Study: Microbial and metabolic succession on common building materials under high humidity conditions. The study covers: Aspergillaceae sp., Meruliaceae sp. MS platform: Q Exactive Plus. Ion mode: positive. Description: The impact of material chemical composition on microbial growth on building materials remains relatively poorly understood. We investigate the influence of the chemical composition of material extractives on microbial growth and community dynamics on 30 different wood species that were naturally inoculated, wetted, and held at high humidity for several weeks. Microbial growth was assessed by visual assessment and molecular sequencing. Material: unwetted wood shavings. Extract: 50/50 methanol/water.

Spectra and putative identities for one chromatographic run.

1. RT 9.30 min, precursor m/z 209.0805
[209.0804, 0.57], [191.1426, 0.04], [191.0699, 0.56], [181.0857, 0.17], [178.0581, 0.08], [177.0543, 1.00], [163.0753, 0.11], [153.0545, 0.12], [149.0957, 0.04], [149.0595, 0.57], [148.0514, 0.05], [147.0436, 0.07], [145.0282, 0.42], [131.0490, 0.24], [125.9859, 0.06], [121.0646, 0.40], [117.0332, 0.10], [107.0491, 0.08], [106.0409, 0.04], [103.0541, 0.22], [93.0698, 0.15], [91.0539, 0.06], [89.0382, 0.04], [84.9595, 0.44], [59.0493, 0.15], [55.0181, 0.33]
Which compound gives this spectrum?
The ion is C11H13O4+.
Assigned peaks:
m/z 55.0181 C3H3O+
m/z 59.0493 C3H7O+
m/z 89.0382 C7H5+
m/z 91.0539 C7H7+
m/z 93.0698 C7H9+
m/z 103.0541 C8H7+
m/z 107.0491 C7H7O+
m/z 117.0332 C8H5O+ (C3H8O3 lost)
m/z 121.0646 C8H9O+ (C3H4O3 lost)
m/z 131.0490 C9H7O+ (C2H6O3 lost)
m/z 145.0282 C9H5O2+ (C2H8O2 lost)
m/z 147.0436 C9H7O2+ (C2H6O2 lost)
m/z 149.0595 C9H9O2+ (C2H4O2 lost)
m/z 153.0545 C8H9O3+ (C3H4O lost)
m/z 163.0753 C10H11O2+ (CH2O2 lost)
m/z 177.0543 C10H9O3+ (CH4O lost)
m/z 181.0857 C10H13O3+ (CO lost)
m/z 191.0699 C11H11O3+ (H2O lost)
m/z 209.0804 C11H13O4+ (precursor)
Ranked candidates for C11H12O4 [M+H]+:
Sinapaldehyde, COc1cc(C=CC=O)cc(OC)c1O 19%
Methyl ferulate, COC(=O)C=Cc1ccc(O)c(OC)c1 6%
other 75%

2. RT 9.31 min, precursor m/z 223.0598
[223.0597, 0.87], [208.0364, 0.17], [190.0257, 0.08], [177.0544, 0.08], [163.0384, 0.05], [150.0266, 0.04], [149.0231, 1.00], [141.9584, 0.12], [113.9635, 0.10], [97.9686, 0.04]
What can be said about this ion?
The ion is C11H11O5+.
Assigned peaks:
m/z 149.0231 C8H5O3+ (C3H6O2 lost)
m/z 163.0384 C9H7O3+ (C2H4O2 lost)
m/z 177.0544 C10H9O3+ (CH2O2 lost)
m/z 208.0364 C10H8O5+•
m/z 223.0597 C11H11O5+ (precursor)

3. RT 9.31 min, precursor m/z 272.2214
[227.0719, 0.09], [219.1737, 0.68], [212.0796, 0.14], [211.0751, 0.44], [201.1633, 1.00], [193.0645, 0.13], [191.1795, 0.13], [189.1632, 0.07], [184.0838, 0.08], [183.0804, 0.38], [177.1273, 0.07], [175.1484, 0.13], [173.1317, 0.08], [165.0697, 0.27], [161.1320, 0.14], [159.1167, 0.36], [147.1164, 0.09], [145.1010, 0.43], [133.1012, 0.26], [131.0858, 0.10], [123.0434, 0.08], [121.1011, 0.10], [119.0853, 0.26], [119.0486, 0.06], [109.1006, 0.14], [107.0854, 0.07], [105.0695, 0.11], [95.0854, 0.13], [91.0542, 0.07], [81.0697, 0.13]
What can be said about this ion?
C15H30NO3+; most likely C15H26O3 as [M+NH4]+. No structure assigned.
Assigned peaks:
m/z 81.0697 C6H9+
m/z 91.0542 C7H7+
m/z 95.0854 C7H11+
m/z 105.0695 C8H9+
m/z 107.0854 C8H11+
m/z 109.1006 C8H13+
m/z 119.0486 C8H7O+
m/z 119.0853 C9H11+
m/z 121.1011 C9H13+
m/z 123.0434 C7H7O2+
m/z 131.0858 C10H11+
m/z 133.1012 C10H13+
m/z 145.1010 C11H13+
m/z 147.1164 C11H15+
m/z 159.1167 C12H15+
m/z 161.1320 C12H17+
m/z 173.1317 C13H17+ (C2H13NO3 lost)
m/z 175.1484 C13H19+ (C2H11NO3 lost)
m/z 177.1273 C12H17O+ (C3H13NO2 lost)
m/z 189.1632 C14H21+ (CH9NO3 lost)
m/z 191.1795 C14H23+ (CH7NO3 lost)
m/z 201.1633 C15H21+ (H9NO3 lost)
m/z 219.1737 C15H23O+ (2 H2O + NH3 lost)

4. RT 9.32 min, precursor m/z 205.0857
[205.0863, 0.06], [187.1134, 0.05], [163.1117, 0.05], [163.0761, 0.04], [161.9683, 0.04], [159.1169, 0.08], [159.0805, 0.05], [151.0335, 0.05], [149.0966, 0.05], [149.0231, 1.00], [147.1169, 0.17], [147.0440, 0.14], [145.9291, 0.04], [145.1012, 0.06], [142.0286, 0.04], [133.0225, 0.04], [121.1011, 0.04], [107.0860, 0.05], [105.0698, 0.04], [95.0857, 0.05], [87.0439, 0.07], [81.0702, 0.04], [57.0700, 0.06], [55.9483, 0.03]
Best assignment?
The ion is C12H13O3+.
Assigned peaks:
m/z 57.0700 C4H9+
m/z 87.0439 C4H7O2+
m/z 105.0698 C8H9+
m/z 107.0860 C8H11+ (C4H2O3 lost)
m/z 121.1011 C9H13+ (C3O3 lost)
m/z 147.0440 C9H7O2+ (C3H6O lost)
m/z 149.0231 C8H5O3+ (C4H8 lost)
m/z 149.0966 C10H13O+ (C2O2 lost)
m/z 159.0805 C11H11O+ (CH2O2 lost)
m/z 205.0863 C12H13O3+ (precursor)

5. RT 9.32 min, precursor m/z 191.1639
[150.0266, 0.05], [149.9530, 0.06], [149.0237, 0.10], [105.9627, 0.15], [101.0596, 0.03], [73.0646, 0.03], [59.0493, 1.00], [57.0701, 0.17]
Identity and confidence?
C10H23O3+; most likely C10H22O3 as [M+H]+. No structure assigned. Class: Organooxygen compounds.
Assigned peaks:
m/z 57.0701 C4H9+
m/z 59.0493 C3H7O+
Ranked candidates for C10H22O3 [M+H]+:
1-(1-butoxypropan-2-yloxy)propan-2-ol, CCCCOCC(C)OCC(C)O 20%
2-(2-butoxypropoxy)propan-1-ol, CCCCOC(C)COC(C)CO 4%
other 76%

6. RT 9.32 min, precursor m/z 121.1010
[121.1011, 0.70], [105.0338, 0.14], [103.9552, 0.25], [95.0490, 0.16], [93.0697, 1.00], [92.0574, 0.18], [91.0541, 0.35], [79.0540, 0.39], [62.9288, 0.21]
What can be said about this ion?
The ion is C9H13+.
Assigned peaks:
m/z 79.0540 C6H7+ (C3H6 lost)
m/z 91.0541 C7H7+ (C2H6 lost)
m/z 93.0697 C7H9+ (C2H4 lost)
m/z 121.1011 C9H13+ (precursor)

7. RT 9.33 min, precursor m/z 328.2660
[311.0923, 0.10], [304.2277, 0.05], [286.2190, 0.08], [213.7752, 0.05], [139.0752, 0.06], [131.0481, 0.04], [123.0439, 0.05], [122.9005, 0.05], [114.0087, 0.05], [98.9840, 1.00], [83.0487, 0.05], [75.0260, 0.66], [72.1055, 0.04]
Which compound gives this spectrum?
Not annotated.

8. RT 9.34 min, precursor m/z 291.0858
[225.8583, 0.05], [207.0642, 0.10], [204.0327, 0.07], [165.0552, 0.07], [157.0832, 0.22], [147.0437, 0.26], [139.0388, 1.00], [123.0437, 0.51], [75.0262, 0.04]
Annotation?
[M+H]+, C15H14O6, Oc1cc(O)c2c(c1)OC(c1ccc(O)c(O)c1)C(O)C2, epicatechin [level 2] Ambiguous: 3`,4,4`,5,7-Pentahydroxyflavan (Oc1cc(O)c2c(c1)OC(c1ccc(O)c(O)c1)CC2O) fits too.
Assigned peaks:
m/z 123.0437 C7H7O2+
m/z 139.0388 C7H7O3+
m/z 147.0437 C9H7O2+
m/z 165.0552 C9H9O3+
m/z 207.0642 C11H11O4+ (C4H4O2 lost)

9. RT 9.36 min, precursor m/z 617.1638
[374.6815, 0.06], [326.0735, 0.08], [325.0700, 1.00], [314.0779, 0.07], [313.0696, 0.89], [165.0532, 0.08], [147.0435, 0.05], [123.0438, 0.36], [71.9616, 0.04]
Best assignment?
C33H29O12+; most likely C33H28O12 as [M+H]+. No structure assigned.
Assigned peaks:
m/z 123.0438 C7H7O2+
m/z 147.0435 C9H7O2+
m/z 313.0696 C17H13O6+
m/z 325.0700 C18H13O6+

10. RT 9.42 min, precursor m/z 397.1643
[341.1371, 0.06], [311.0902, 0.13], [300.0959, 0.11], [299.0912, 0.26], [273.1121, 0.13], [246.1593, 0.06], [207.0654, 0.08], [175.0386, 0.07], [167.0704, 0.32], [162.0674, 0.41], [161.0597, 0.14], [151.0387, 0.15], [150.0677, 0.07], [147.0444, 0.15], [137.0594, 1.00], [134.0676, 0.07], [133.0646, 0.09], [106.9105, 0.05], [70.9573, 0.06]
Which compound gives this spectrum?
Ion formula probably C23H25O6+.
Assigned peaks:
m/z 133.0646 C9H9O+
m/z 137.0594 C8H9O2+
m/z 147.0444 C9H7O2+
m/z 151.0387 C8H7O3+
m/z 161.0597 C10H9O2+
m/z 162.0674 C10H10O2+•
m/z 167.0704 C9H11O3+
m/z 175.0386 C10H7O3+
m/z 207.0654 C11H11O4+
m/z 273.1121 C16H17O4+
m/z 299.0912 C17H15O5+ (C6H10O lost)
m/z 311.0902 C18H15O5+ (C5H10O lost)
m/z 341.1371 C20H21O5+ (C3H4O lost)

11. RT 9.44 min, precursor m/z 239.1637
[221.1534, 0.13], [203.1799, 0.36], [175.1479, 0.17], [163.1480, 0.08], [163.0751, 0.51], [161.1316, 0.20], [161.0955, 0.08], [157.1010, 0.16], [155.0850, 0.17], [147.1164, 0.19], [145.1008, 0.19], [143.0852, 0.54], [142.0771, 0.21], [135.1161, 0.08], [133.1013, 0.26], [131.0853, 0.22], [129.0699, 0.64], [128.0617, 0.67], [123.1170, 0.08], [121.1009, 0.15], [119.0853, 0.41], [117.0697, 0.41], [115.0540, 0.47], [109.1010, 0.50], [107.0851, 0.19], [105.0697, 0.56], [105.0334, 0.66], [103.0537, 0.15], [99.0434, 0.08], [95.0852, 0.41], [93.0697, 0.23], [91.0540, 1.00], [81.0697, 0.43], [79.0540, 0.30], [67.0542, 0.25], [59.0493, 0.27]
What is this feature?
C14H23O3+; most likely C14H22O3 as [M+H]+. No structure assigned.
Assigned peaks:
m/z 59.0493 C3H7O+
m/z 67.0542 C5H7+
m/z 79.0540 C6H7+
m/z 81.0697 C6H9+
m/z 91.0540 C7H7+
m/z 93.0697 C7H9+
m/z 95.0852 C7H11+
m/z 99.0434 C5H7O2+
m/z 103.0537 C8H7+
m/z 105.0334 C7H5O+
m/z 105.0697 C8H9+
m/z 107.0851 C8H11+
m/z 109.1010 C8H13+
m/z 115.0540 C9H7+
m/z 117.0697 C9H9+
m/z 119.0853 C9H11+
m/z 121.1009 C9H13+
m/z 123.1170 C9H15+
m/z 128.0617 C10H8+•
m/z 129.0699 C10H9+
m/z 131.0853 C10H11+
m/z 133.1013 C10H13+
m/z 135.1161 C10H15+
m/z 142.0771 C11H10+•
m/z 143.0852 C11H11+ (C3H12O3 lost)
m/z 145.1008 C11H13+ (C3H10O3 lost)
m/z 147.1164 C11H15+ (C3H8O3 lost)
m/z 155.0850 C12H11+ (C2H12O3 lost)
m/z 157.1010 C12H13+ (C2H10O3 lost)
m/z 161.0955 C11H13O+ (C3H10O2 lost)
m/z 161.1316 C12H17+ (C2H6O3 lost)
m/z 163.1480 C12H19+ (C2H4O3 lost)
m/z 175.1479 C13H19+ (CH2O2 + H2O lost)
m/z 221.1534 C14H21O2+ (H2O lost)

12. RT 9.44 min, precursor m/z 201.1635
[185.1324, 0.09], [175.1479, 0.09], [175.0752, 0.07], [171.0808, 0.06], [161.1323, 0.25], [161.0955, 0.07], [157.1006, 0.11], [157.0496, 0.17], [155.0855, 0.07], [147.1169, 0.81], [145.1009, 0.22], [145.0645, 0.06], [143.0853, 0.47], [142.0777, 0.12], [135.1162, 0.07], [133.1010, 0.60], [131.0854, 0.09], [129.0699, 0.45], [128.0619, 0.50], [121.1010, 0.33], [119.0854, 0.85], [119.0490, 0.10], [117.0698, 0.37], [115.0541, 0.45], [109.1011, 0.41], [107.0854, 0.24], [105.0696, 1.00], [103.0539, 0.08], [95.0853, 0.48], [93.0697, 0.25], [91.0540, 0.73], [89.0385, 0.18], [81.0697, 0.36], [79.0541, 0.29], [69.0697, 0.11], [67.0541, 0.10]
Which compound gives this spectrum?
The ion is C15H21+.
Assigned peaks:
m/z 67.0541 C5H7+
m/z 69.0697 C5H9+
m/z 79.0541 C6H7+
m/z 81.0697 C6H9+
m/z 89.0385 C7H5+
m/z 91.0540 C7H7+
m/z 93.0697 C7H9+
m/z 95.0853 C7H11+
m/z 103.0539 C8H7+ (C7H14 lost)
m/z 105.0696 C8H9+ (C7H12 lost)
m/z 107.0854 C8H11+ (C7H10 lost)
m/z 109.1011 C8H13+ (C7H8 lost)
m/z 115.0541 C9H7+ (C6H14 lost)
m/z 117.0698 C9H9+ (C6H12 lost)
m/z 119.0854 C9H11+ (C6H10 lost)
m/z 121.1010 C9H13+ (C6H8 lost)
m/z 129.0699 C10H9+ (C5H12 lost)
m/z 131.0854 C10H11+ (C5H10 lost)
m/z 133.1010 C10H13+ (C5H8 lost)
m/z 135.1162 C10H15+ (C5H6 lost)
m/z 143.0853 C11H11+ (C4H10 lost)
m/z 145.1009 C11H13+ (C4H8 lost)
m/z 147.1169 C11H15+ (C4H6 lost)
m/z 157.1006 C12H13+ (C3H8 lost)
m/z 161.1323 C12H17+ (C3H4 lost)
m/z 175.1479 C13H19+ (C2H2 lost)
m/z 185.1324 C14H17+ (CH4 lost)

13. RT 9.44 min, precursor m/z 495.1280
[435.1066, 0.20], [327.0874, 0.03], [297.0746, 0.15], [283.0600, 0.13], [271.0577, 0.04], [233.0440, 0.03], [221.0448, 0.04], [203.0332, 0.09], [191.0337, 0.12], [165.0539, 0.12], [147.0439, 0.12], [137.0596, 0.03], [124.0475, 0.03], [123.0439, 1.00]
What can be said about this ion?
C26H23O10+; most likely C26H22O10 as [M+H]+. No structure assigned.
Assigned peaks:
m/z 123.0439 C7H7O2+
m/z 147.0439 C9H7O2+
m/z 165.0539 C9H9O3+
m/z 191.0337 C10H7O4+
m/z 203.0332 C11H7O4+
m/z 283.0600 C16H11O5+
m/z 297.0746 C17H13O5+
m/z 435.1066 C24H19O8+ (C2H4O2 lost)

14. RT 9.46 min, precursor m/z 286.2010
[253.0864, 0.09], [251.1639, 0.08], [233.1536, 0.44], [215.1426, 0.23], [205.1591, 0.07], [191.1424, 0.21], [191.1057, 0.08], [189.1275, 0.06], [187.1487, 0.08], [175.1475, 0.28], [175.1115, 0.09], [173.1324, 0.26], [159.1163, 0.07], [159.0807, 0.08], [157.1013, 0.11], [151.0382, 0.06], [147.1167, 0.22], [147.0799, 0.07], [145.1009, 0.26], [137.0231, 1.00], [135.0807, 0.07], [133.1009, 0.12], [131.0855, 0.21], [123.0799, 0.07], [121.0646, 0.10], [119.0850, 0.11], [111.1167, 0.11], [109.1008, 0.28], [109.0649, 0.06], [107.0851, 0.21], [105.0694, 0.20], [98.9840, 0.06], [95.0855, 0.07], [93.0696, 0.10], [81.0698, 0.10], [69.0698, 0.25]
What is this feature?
C15H28NO4+; most likely C15H24O4 as [M+NH4]+. No structure assigned.
Assigned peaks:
m/z 69.0698 C5H9+
m/z 81.0698 C6H9+
m/z 93.0696 C7H9+
m/z 95.0855 C7H11+
m/z 105.0694 C8H9+
m/z 107.0851 C8H11+
m/z 109.0649 C7H9O+
m/z 109.1008 C8H13+
m/z 111.1167 C8H15+
m/z 119.0850 C9H11+
m/z 121.0646 C8H9O+
m/z 123.0799 C8H11O+
m/z 131.0855 C10H11+
m/z 133.1009 C10H13+
m/z 135.0807 C9H11O+
m/z 137.0231 C7H5O3+
m/z 145.1009 C11H13+
m/z 147.0799 C10H11O+
m/z 147.1167 C11H15+
m/z 151.0382 C8H7O3+
m/z 157.1013 C12H13+
m/z 159.1163 C12H15+
m/z 173.1324 C13H17+
m/z 175.1115 C12H15O+
m/z 175.1475 C13H19+
m/z 187.1487 C14H19+ (CH9NO4 lost)
m/z 189.1275 C13H17O+ (C2H11NO3 lost)
m/z 191.1057 C12H15O2+ (C3H13NO2 lost)
m/z 191.1424 C13H19O+ (C2H9NO3 lost)
m/z 205.1591 C14H21O+ (CH7NO3 lost)
m/z 215.1426 C15H19O+ (H9NO3 lost)
m/z 233.1536 C15H21O2+ (2 H2O + NH3 lost)
m/z 251.1639 C15H23O3+ (H2O + NH3 lost)

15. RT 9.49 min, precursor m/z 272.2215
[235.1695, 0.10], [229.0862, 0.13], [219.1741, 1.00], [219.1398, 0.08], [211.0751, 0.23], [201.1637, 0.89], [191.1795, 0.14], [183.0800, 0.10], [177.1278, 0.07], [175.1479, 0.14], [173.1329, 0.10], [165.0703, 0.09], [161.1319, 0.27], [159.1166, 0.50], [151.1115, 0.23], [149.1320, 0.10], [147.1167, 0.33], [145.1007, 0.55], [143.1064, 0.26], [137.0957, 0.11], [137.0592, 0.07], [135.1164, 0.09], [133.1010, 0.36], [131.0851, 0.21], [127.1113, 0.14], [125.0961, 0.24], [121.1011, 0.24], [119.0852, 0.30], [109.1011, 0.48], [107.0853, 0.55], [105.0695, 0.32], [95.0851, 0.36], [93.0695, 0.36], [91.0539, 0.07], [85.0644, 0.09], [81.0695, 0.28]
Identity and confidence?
C15H30NO3+; most likely C15H26O3 as [M+NH4]+. No structure assigned.
Assigned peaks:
m/z 81.0695 C6H9+
m/z 85.0644 C5H9O+
m/z 91.0539 C7H7+
m/z 93.0695 C7H9+
m/z 95.0851 C7H11+
m/z 105.0695 C8H9+
m/z 107.0853 C8H11+
m/z 109.1011 C8H13+
m/z 119.0852 C9H11+
m/z 121.1011 C9H13+
m/z 125.0961 C8H13O+
m/z 127.1113 C8H15O+
m/z 131.0851 C10H11+
m/z 133.1010 C10H13+
m/z 135.1164 C10H15+
m/z 137.0592 C8H9O2+
m/z 137.0957 C9H13O+
m/z 143.1064 C8H15O2+
m/z 145.1007 C11H13+
m/z 147.1167 C11H15+
m/z 149.1320 C11H17+
m/z 159.1166 C12H15+
m/z 161.1319 C12H17+
m/z 173.1329 C13H17+ (C2H13NO3 lost)
m/z 175.1479 C13H19+ (C2H11NO3 lost)
m/z 177.1278 C12H17O+ (C3H13NO2 lost)
m/z 191.1795 C14H23+ (CH7NO3 lost)
m/z 201.1637 C15H21+ (H9NO3 lost)
m/z 219.1741 C15H23O+ (2 H2O + NH3 lost)

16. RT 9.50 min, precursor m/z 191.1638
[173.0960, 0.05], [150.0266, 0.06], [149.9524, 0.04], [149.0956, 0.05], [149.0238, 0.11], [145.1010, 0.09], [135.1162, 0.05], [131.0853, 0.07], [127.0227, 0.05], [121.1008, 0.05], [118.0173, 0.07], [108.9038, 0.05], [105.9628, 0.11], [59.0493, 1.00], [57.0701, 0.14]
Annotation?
C10H23O3+; most likely C10H22O3 as [M+H]+. No structure assigned. Class: Organooxygen compounds.
Assigned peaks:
m/z 57.0701 C4H9+
m/z 59.0493 C3H7O+
m/z 121.1008 C9H13+ (CH10O3 lost)
Ranked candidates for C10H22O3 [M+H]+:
1-(1-butoxypropan-2-yloxy)propan-2-ol, CCCCOCC(C)OCC(C)O 17%
3-(3-butoxypropoxy)propan-1-ol, CCCCOCCCOCCCO (in silico) 3%
other 80%

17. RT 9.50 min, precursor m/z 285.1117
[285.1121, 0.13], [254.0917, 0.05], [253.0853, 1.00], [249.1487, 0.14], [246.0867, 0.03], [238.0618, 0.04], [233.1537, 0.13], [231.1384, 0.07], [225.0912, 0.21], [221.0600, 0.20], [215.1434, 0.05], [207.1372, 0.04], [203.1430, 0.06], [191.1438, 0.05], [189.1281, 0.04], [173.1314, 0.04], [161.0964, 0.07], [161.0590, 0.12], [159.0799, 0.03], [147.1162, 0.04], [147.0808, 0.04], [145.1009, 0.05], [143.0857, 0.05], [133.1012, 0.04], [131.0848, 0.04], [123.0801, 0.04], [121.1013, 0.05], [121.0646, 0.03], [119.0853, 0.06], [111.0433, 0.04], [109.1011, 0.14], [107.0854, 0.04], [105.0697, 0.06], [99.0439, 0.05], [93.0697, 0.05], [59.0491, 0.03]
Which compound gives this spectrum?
The ion is C17H17O4+.
Assigned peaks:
m/z 93.0697 C7H9+
m/z 99.0439 C5H7O2+
m/z 105.0697 C8H9+
m/z 107.0854 C8H11+
m/z 111.0433 C6H7O2+
m/z 119.0853 C9H11+
m/z 121.1013 C9H13+
m/z 143.0857 C11H11+
m/z 145.1009 C11H13+
m/z 161.0590 C10H9O2+
m/z 161.0964 C11H13O+
m/z 221.0600 C15H9O2+ (C2H8O2 lost)
m/z 225.0912 C15H13O2+ (C2H4O2 lost)
m/z 253.0853 C16H13O3+ (CH4O lost)
m/z 285.1121 C17H17O4+ (precursor)
Ranked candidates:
guaiacyl chalcone, COc1cc(C=CC(O)c2ccc(O)c(OC)c2)ccc1O as [M+H-H2O]+ 6%
2,7-dimethoxy-4-phenyl-2H-chromen-6-ol, COc1cc2c(cc1O)C(c1ccccc1)=CC(OC)O2 as [M+H]+ 5%
other 89%

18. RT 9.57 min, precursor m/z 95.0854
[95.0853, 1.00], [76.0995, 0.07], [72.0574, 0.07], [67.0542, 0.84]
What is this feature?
The ion is C7H11+. Possibly formed in the source.
Assigned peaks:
m/z 67.0542 C5H7+ (C2H4 lost)
m/z 95.0853 C7H11+ (precursor)
